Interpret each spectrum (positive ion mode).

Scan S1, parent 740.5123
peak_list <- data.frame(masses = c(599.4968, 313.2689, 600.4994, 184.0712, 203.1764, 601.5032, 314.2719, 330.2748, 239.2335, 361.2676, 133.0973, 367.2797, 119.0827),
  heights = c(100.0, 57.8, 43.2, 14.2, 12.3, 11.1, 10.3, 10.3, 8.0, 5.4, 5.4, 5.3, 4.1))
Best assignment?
Ion formula C41H75NO8P+; adduct and structure open. Class: Glycerophospholipids. Observed at 9.3 min.
Peak formulas, by exact mass: 203.1764 = C15H23+ | 239.2335 = C16H31O+ | 367.2797 = C22H39O4+

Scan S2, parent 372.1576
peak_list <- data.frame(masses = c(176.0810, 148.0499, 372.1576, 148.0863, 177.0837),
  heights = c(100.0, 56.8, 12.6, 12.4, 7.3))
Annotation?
[M+H]+ of Trazodone (C19H22ClN5O); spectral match. O=c1n(CCCN2CCN(c3cccc(Cl)c3)CC2)nc2ccccn12. (Organoheterocyclic compounds / Diazinanes). Observed at 3.8 min.
Peak formulas, by exact mass: 148.0499 = C7H6N3O+ | 148.0863 = C8H10N3+ | 176.0810 = C9H10N3O+ | 372.1576 = C19H23ClN5O+ (precursor)

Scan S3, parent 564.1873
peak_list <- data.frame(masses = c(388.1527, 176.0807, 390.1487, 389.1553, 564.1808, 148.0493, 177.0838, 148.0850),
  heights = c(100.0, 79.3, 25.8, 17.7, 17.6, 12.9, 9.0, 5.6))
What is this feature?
C25H31ClN5O8+; most likely C25H30ClN5O8 as [M+H]+. No structure assigned. Class: Diazinanes. Observed at 2.3 min.
Ranked candidates for C25H30ClN5O8 [M+H]+: 21% O=C(O)C1OC(Oc2ccc(N3CCN(CCCn4nc5ccccn5c4=O)CC3)cc2Cl)C(O)C(O)C1O (in silico) | 79% something else
Peak formulas, by exact mass: 148.0493 = C7H6N3O+ | 148.0850 = C8H10N3+ | 176.0807 = C9H10N3O+ | 564.1808 = C25H31ClN5O8+ (precursor)

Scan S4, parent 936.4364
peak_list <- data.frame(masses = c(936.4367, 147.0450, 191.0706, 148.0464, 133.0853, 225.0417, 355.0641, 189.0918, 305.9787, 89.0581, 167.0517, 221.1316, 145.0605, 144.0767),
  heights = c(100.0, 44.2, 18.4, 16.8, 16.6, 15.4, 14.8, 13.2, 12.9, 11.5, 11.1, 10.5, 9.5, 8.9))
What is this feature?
Unassigned. Observed at 9.8 min.

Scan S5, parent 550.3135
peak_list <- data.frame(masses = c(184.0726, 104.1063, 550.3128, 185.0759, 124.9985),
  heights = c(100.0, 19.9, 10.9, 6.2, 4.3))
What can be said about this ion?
Ion formula C26H49NO9P+; adduct and structure open. Class: Glycerophospholipids. Observed at 5.1 min.
Peak formulas, by exact mass: 104.1063 = C5H14NO+ | 124.9985 = C2H6O4P+ | 550.3128 = C26H49NO9P+ (precursor)

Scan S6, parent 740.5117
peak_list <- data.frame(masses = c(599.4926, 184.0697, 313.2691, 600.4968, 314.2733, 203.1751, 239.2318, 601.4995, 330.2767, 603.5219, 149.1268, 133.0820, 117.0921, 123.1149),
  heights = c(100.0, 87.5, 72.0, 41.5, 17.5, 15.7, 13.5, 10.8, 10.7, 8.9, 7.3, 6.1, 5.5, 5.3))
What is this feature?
Ion formula C41H75NO8P+; adduct and structure open. Class: Glycerophospholipids. Observed at 9.2 min.
Peak formulas, by exact mass: 117.0921 = C6H13O2+ | 123.1149 = C9H15+ | 313.2691 = C19H37O3+ | 330.2767 = C22H36NO+

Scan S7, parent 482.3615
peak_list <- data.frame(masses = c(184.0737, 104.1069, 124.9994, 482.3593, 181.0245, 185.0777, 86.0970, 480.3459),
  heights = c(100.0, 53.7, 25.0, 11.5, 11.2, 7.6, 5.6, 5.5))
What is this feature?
Tentative: LPC O-16:0 (C24H52NO6P, [M+H]+). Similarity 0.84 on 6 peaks. Observed at 6.8 min.
Peak formulas, by exact mass: 86.0970 = C5H12N+ | 104.1069 = C5H14NO+ | 124.9994 = C2H6O4P+ | 482.3593 = C24H53NO6P+ (precursor)

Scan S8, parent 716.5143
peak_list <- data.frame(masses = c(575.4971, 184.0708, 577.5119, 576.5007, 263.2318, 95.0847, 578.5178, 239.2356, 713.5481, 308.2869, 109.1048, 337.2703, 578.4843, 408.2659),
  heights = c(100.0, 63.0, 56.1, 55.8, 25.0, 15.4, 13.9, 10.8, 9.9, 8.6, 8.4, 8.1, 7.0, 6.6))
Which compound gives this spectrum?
Ion formula C39H75NO8P+; adduct and structure open. Class: Glycerophospholipids. Observed at 10.1 min.
Peak formulas, by exact mass: 95.0847 = C7H11+ | 239.2356 = C16H31O+ | 337.2703 = C21H37O3+ | 575.4971 = C37H67O4+ | 578.4843 = C32H69NO5P+

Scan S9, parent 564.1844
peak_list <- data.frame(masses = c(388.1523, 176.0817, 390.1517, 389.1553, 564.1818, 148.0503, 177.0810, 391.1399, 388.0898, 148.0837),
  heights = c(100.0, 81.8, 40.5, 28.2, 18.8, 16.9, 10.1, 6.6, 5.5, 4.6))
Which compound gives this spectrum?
C25H31ClN5O8+; most likely C25H30ClN5O8 as [M+H]+. No structure assigned. Class: Diazinanes. Observed at 2.3 min.
Ranked candidates for C25H30ClN5O8 [M+H]+: 21% O=C(O)C1OC(Oc2ccc(N3CCN(CCCn4nc5ccccn5c4=O)CC3)cc2Cl)C(O)C(O)C1O (in silico) | 79% something else
Peak formulas, by exact mass: 388.1523 = C19H23ClN5O2+ | 564.1818 = C25H31ClN5O8+ (precursor)

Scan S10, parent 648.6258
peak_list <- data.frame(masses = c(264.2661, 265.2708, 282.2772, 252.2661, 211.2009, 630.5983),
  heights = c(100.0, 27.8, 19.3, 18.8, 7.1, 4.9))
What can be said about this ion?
[M+H]+ of Cer 18:1;O2/24:1, C42H81NO3 (rule-based lipid annotation). Observed at 10.5 min.
Peak formulas, by exact mass: 252.2661 = C17H34N+ | 264.2661 = C18H34N+ | 282.2772 = C18H36NO+

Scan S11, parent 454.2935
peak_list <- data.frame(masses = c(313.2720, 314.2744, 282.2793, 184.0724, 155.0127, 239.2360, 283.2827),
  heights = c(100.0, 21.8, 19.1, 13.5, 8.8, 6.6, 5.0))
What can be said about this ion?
Ion formula C21H45NO7P+; adduct and structure open. Class: Glycerophospholipids. Observed at 6.4 min.
Peak formulas, by exact mass: 239.2360 = C16H31O+ | 282.2793 = C18H36NO+ | 313.2720 = C19H37O3+

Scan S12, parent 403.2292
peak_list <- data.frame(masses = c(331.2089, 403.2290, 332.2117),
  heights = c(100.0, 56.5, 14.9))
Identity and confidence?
C18H36NaO8+; most likely C18H36O8 as [M+Na]+. No structure assigned. Observed at 4.2 min.
Ranked candidates for C18H36O8 [M+Na]+: 24% CCC(C)COCCOCCOCCOCCOCCOCCC(=O)O | 23% CC(O)COC(C)COC(C)COC(C)COC(C)COCCC(=O)O | 4% CCCCCOCCOCCOCCOCCOCCOCCC(=O)O | 49% something else

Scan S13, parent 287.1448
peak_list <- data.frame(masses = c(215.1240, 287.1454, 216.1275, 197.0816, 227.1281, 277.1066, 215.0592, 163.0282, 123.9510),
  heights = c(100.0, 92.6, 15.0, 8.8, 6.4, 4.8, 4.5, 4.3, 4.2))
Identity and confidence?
C12H24NaO6+; most likely C12H24O6 as [M+Na]+. No structure assigned. Observed at 3.3 min.
Ranked candidates for C12H24O6 [M+Na]+: 26% 3-[2-[2-(2-propoxyethoxy)ethoxy]ethoxy]propanoic acid, CCCOCCOCCOCCOCCC(=O)O | 5% CC(O)COC(C)COC(C)COC(C)C(=O)O (in silico) | 69% something else
Peak formulas, by exact mass: 215.1240 = C9H20NaO4+ | 227.1281 = C12H19O4+ | 287.1454 = C12H24NaO6+ (precursor)

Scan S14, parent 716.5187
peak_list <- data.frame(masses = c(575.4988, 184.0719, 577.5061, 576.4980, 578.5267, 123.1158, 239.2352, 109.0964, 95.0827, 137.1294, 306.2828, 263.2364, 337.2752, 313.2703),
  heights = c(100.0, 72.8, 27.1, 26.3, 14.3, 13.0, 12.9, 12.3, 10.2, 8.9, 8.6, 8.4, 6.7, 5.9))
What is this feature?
Ion formula C39H75NO8P+; adduct and structure open. Observed at 10.1 min.
Peak formulas, by exact mass: 123.1158 = C9H15+ | 239.2352 = C16H31O+ | 263.2364 = C18H31O+ | 313.2703 = C19H37O3+ | 575.4988 = C37H67O4+ | 576.4980 = C36H66NO4+

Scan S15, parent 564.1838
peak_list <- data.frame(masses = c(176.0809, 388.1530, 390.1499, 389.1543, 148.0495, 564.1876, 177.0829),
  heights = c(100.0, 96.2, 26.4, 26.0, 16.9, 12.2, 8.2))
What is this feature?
C25H31ClN5O8+; most likely C25H30ClN5O8 as [M+H]+. No structure assigned. Observed at 2.4 min.
Ranked candidates for C25H30ClN5O8 [M+H]+: 21% O=C(O)C1OC(Oc2ccc(N3CCN(CCCn4nc5ccccn5c4=O)CC3)cc2Cl)C(O)C(O)C1O (in silico) | 79% something else
Peak formulas, by exact mass: 148.0495 = C7H6N3O+ | 176.0809 = C9H10N3O+ | 564.1876 = C25H31ClN5O8+ (precursor)

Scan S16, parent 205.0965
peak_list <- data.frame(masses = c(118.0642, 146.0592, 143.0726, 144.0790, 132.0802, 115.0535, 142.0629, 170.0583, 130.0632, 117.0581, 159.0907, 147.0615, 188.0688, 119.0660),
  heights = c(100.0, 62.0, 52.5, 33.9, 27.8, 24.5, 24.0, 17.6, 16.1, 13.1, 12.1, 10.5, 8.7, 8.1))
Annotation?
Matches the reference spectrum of Tryptophan. Formula C11H12N2O2, ion [M+H]+, structure NC(Cc1c[nH]c2ccccc12)C(=O)O. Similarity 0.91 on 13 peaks. Observed at 0.8 min.
Peak formulas, by exact mass: 115.0535 = C9H7+ | 118.0642 = C8H8N+ | 130.0632 = C9H8N+ indolylmethyl (quinolinium) | 132.0802 = C9H10N+ | 142.0629 = C10H8N+ | 144.0790 = C10H10N+ | 146.0592 = C9H8NO+ | 159.0907 = C10H11N2+ tryptophan immonium | 170.0583 = C11H8NO+ | 188.0688 = C11H10NO2+

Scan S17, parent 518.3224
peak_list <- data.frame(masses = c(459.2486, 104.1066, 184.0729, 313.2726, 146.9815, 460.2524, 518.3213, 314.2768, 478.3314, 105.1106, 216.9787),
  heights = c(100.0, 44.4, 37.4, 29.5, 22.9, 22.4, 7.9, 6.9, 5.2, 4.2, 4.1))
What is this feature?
Level 3: C24H50NO7P | [M+Na]+ | LPC 16:0 or isomer. Compound class: lysophosphatidylcholine. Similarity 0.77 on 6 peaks. Observed at 6.5 min.
Peak formulas, by exact mass: 104.1066 = C5H14NO+ | 146.9815 = C2H5NaO4P+ | 313.2726 = C19H37O3+ | 459.2486 = C21H41NaO7P+ | 518.3213 = C24H50NNaO7P+ (precursor)

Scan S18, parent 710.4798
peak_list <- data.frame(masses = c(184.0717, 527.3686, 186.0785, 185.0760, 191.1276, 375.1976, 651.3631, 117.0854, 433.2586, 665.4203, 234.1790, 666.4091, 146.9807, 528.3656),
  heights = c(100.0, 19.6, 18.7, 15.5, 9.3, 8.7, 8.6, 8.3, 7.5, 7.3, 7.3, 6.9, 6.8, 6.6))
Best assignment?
No annotation. Observed at 8.3 min.

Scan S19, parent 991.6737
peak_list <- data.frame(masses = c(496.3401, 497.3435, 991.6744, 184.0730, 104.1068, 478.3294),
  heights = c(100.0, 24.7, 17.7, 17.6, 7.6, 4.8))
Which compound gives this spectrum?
Ion formula C48H101N2O14P2+; adduct and structure open. Class: Glycerophospholipids. Observed at 6.6 min.
Peak formulas, by exact mass: 104.1068 = C5H14NO+ | 991.6744 = C48H101N2O14P2+ (precursor)

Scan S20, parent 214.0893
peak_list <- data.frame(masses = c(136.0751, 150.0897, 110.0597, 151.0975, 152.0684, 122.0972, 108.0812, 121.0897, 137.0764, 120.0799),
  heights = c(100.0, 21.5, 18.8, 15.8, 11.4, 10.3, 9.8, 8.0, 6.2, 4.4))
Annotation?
C10H16NO2S+; most likely C10H15NO2S as [M+H]+. No structure assigned. Class: Pyridines and derivatives. Observed at 0.7 min.
Ranked candidates for C10H15NO2S [M+H]+: 36% 4-methoxy-3,5-dimethyl-2-(methylsulfinylmethyl)pyridine, COc1c(C)cnc(CS(C)=O)c1C | 64% something else
Peak formulas, by exact mass: 108.0812 = C7H10N+ | 110.0597 = C6H8NO+ | 120.0799 = C8H10N+ | 122.0972 = C8H12N+ | 136.0751 = C8H10NO+ | 150.0897 = C9H12NO+ | 152.0684 = C8H10NO2+

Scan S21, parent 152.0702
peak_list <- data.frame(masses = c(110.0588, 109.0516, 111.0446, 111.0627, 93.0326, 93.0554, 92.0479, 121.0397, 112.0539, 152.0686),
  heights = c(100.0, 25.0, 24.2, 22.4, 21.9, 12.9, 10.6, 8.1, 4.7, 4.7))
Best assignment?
C8H9NO2, seen as [M+H]+; assigned to Acetaminophen, CC(=O)Nc1ccc(O)cc1. Observed at 0.7 min.
Ranked candidates for C8H9NO2 [M+H]+: 95% Acetaminophen, CC(=O)Nc1ccc(O)cc1 | 5% something else
Peak formulas, by exact mass: 92.0479 = C6H6N+ | 93.0326 = C6H5O+ | 110.0588 = C6H8NO+ | 111.0446 = C6H7O2+ | 152.0686 = C8H10NO2+ (precursor)

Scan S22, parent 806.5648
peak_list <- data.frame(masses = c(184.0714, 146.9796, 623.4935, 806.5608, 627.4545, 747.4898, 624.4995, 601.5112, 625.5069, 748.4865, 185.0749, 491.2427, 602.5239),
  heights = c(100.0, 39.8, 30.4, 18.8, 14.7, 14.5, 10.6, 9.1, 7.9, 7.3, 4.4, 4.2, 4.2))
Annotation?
C46H81NO8P+; most likely C46H80NO8P as [M+H]+. No structure assigned. Class: Glycerophospholipids. Observed at 10.1 min.
Peak formulas, by exact mass: 747.4898 = C43H72O8P+ | 748.4865 = C42H71NO8P+ | 806.5608 = C46H81NO8P+ (precursor)

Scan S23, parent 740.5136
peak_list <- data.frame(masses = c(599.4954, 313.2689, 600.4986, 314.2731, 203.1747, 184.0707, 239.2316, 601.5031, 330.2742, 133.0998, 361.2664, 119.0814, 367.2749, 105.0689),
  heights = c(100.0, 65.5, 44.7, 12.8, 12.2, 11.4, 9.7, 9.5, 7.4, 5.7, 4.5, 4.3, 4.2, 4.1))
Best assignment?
Ion formula C41H75NO8P+; adduct and structure open. Class: Glycerophospholipids. Observed at 9.3 min.
Peak formulas, by exact mass: 105.0689 = C8H9+ | 133.0998 = C10H13+

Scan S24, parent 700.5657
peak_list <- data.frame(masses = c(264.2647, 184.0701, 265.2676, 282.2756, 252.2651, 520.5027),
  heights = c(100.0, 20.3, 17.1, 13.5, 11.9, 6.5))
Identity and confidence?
Level 3: C40H77NO8 | [M+H]+ | HexCer 18:1;O2/16:0 or isomer. Compound class: hexosylceramide. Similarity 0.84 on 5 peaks. Observed at 9.7 min.
Peak formulas, by exact mass: 252.2651 = C17H34N+ | 264.2647 = C18H34N+ | 282.2756 = C18H36NO+

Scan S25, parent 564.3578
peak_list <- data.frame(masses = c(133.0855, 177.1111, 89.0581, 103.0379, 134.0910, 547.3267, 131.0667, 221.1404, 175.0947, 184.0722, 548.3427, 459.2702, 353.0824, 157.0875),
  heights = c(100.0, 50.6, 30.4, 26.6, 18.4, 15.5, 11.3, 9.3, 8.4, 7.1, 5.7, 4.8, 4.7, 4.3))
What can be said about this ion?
Tentative: dodecaethylene glycol (C24H50O13, [M+NH4]+), OCCOCCOCCOCCOCCOCCOCCOCCOCCOCCOCCOCCO, or a close isomer. (Organic oxygen compounds / Organooxygen compounds). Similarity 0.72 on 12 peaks. Observed at 3.3 min.
Peak formulas, by exact mass: 89.0581 = C4H9O2+ | 133.0855 = C6H13O3+ | 175.0947 = C8H15O4+ | 177.1111 = C8H17O4+

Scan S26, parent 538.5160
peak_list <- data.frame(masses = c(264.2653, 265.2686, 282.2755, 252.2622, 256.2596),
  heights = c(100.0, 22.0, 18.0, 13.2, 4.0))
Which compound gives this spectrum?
ceramide; Cer 18:1;O2/16:0; C34H67NO3; [M+H]+. Double-bond positions are not determined. Observed at 10.5 min.
Peak formulas, by exact mass: 264.2653 = C18H34N+ | 282.2755 = C18H36NO+

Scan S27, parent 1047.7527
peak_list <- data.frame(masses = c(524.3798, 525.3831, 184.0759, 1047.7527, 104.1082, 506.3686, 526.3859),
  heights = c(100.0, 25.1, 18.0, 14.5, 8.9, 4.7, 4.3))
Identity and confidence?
No annotation. Observed at 7.2 min.

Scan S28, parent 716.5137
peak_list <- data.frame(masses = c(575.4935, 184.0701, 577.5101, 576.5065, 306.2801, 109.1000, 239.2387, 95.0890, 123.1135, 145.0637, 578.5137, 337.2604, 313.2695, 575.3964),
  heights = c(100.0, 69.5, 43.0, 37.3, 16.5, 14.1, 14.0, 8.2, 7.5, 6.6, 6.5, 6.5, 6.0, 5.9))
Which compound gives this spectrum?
Ion formula C39H75NO8P+; adduct and structure open. Class: Glycerophospholipids. Observed at 10.0 min.
Peak formulas, by exact mass: 109.1000 = C8H13+ | 145.0637 = C10H9O+ | 306.2801 = C20H36NO+ | 313.2695 = C19H37O3+ | 576.5065 = C33H71NO4P+

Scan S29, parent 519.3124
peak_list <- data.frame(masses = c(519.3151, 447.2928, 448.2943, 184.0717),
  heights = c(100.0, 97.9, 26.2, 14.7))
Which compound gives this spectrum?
Not annotated. Observed at 4.9 min.

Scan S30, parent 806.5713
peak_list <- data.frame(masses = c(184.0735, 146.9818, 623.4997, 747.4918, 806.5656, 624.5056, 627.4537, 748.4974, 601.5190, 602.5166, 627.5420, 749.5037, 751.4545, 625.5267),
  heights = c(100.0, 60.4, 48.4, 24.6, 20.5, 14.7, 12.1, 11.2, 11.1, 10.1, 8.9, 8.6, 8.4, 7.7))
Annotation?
C46H81NO8P+; most likely C46H80NO8P as [M+H]+. No structure assigned. Class: Glycerophospholipids. Observed at 12.1 min.
Peak formulas, by exact mass: 601.5190 = C39H69O4+ | 747.4918 = C43H72O8P+ | 749.5037 = C43H74O8P+ | 806.5656 = C46H81NO8P+ (precursor)

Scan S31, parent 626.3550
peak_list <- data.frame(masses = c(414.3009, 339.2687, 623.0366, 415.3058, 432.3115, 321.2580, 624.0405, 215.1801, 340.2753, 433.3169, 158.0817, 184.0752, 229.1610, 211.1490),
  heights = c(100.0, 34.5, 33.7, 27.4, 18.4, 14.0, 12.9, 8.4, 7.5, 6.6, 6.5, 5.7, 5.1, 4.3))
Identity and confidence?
C32H52NO11+; most likely C32H51NO11 as [M+H]+. No structure assigned. Class: Steroids and steroid derivatives. Observed at 4.8 min.
Ranked candidates for C32H51NO11 [M+H]+: 23% Glycochenodeoxycholic acid 3-glucuronide, CC(CCC(=O)NCC(=O)O)C1CCC2C3C(O)CC4CC(OC5OC(C(=O)O)C(O)C(O)C5O)CCC4(C)C3CCC12C | 8% CC(CCC(=O)NCC(=O)O)C1CCC2C3CCC4CC(OC5OC(C(=O)O)C(O)C(O)C5O)CCC4(C)C3CC(O)C12C (in silico) | 69% something else
Peak formulas, by exact mass: 158.0817 = C7H12NO3+ | 211.1490 = C16H19+ | 215.1801 = C16H23+ | 321.2580 = C24H33+ | 339.2687 = C24H35O+ | 414.3009 = C26H40NO3+ | 432.3115 = C26H42NO4+

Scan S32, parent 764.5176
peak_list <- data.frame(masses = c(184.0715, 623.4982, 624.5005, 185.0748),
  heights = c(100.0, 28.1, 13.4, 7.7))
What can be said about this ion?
Ion formula C43H75NO8P+; adduct and structure open. Class: Glycerophospholipids. Observed at 8.8 min.

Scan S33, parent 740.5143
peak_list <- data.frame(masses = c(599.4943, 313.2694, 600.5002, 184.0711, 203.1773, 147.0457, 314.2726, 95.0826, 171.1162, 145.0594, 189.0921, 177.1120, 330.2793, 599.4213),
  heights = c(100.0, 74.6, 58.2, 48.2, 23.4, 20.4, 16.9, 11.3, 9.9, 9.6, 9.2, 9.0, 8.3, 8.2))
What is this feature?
Ion formula C41H75NO8P+; adduct and structure open. Class: Glycerophospholipids. Observed at 9.6 min.
Peak formulas, by exact mass: 171.1162 = C13H15+ | 189.0921 = C12H13O2+ | 203.1773 = C15H23+ | 313.2694 = C19H37O3+ | 330.2793 = C22H36NO+

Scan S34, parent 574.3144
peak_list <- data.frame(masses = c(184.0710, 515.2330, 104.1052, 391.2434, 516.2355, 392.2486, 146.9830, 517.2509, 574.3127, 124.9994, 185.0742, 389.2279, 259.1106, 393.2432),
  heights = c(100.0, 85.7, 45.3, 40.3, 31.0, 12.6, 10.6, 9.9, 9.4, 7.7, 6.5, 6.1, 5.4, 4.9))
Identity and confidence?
Ion formula C26H50NNaO9P+; adduct and structure open. Class: Glycerophospholipids. Observed at 4.8 min.
Peak formulas, by exact mass: 104.1052 = C5H14NO+ | 146.9830 = C4H4O4P+ | 515.2330 = C23H41NaO9P+ | 517.2509 = C23H43NaO9P+ | 574.3127 = C26H50NNaO9P+ (precursor)

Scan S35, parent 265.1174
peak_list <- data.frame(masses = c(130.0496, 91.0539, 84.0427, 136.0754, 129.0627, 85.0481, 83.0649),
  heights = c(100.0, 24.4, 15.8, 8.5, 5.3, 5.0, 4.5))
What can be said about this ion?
C13H16N2O4, seen as [M+H]+. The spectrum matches Phenylacetylglutamine, NC(=O)CCC(NC(=O)Cc1ccccc1)C(=O)O (MSI level 2). Class: Carboxylic acids and derivatives. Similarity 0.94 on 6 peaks. Observed at 1.5 min.
Peak formulas, by exact mass: 84.0427 = C4H6NO+ | 91.0539 = C7H7+ benzyl/tropylium | 130.0496 = C5H8NO3+ | 136.0754 = C8H10NO+

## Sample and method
Sample origin: Homo sapiens
MS platform: maXis
Study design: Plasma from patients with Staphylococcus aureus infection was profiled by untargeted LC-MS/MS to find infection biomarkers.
Material: plasma
Data set: S aureus infection biomarkers
